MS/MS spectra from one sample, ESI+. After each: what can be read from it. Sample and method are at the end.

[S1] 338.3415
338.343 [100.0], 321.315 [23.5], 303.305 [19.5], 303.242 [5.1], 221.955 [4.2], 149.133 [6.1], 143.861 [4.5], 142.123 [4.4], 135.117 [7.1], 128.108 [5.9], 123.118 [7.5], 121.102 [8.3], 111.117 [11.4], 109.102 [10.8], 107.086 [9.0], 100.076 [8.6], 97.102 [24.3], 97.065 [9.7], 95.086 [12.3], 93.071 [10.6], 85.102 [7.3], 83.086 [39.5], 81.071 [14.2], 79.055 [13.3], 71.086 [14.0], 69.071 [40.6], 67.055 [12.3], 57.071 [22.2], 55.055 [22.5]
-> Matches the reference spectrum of FA 22:1 amide: C22H43NO, ion [M+H]+. Elutes at 4.9 min.
Peak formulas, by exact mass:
  338.343: C22H44NO+ (precursor)
  149.133: C11H17+
  142.123: C8H16NO+
  135.117: C10H15+
  128.108: C7H14NO+
  123.118: C9H15+
  121.102: C9H13+
  111.117: C8H15+
  109.102: C8H13+
  107.086: C8H11+
  100.076: C5H10NO+
  97.102: C7H13+
  97.065: C6H9O+
  95.086: C7H11+
  93.071: C7H9+
  85.102: C6H13+
  83.086: C6H11+
  81.071: C6H9+
  79.055: C6H7+
  71.086: C5H11+
  69.071: C5H9+
  67.055: C5H7+
  57.071: C4H9+
  55.055: C4H7+

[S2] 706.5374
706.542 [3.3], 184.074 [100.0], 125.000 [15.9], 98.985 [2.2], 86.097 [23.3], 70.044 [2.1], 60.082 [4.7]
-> PC 30:0, C38H76NO8P, [M+H]+; phosphatidylcholine by its class-specific fragments. Elutes at 4.9 min.
Peak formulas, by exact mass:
  706.542: C38H77NO8P+ (precursor)
  184.074: C5H15NO4P+
  125.000: C2H6O4P+
  86.097: C5H12N+
  60.082: C3H10N+

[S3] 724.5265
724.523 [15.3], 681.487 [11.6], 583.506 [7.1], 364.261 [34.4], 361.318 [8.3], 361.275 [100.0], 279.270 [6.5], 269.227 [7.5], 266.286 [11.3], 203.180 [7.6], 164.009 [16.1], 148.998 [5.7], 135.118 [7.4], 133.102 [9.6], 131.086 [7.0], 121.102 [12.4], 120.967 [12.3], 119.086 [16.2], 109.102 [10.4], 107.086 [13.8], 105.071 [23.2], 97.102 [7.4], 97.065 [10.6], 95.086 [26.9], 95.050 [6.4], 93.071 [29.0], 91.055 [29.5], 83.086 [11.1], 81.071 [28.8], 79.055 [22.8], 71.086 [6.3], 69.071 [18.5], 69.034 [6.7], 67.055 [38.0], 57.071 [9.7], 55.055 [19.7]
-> [M+H]+ of PE O-36:5, C41H74NO7P. Confidence 0.96. Elutes at 4.9 min.
Peak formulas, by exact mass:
  681.487: C39H70O7P+
  361.275: C23H37O3+
  279.270: C19H35O+
  269.227: C20H29+
  266.286: C18H36N+
  203.180: C15H23+
  135.118: C10H15+
  133.102: C10H13+
  131.086: C10H11+
  121.102: C9H13+
  119.086: C9H11+
  109.102: C8H13+
  107.086: C8H11+
  105.071: C8H9+
  97.102: C7H13+
  97.065: C6H9O+
  95.086: C7H11+
  95.050: C6H7O+
  93.071: C7H9+
  91.055: C7H7+
  83.086: C6H11+
  81.071: C6H9+
  79.055: C6H7+
  71.086: C5H11+
  69.071: C5H9+
  69.034: C4H5O+
  67.055: C5H7+
  57.071: C4H9+
  55.055: C4H7+

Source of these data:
MS platform: Q Exactive Plus
Method: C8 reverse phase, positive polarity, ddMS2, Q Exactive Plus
Run type: pooled QC
Study: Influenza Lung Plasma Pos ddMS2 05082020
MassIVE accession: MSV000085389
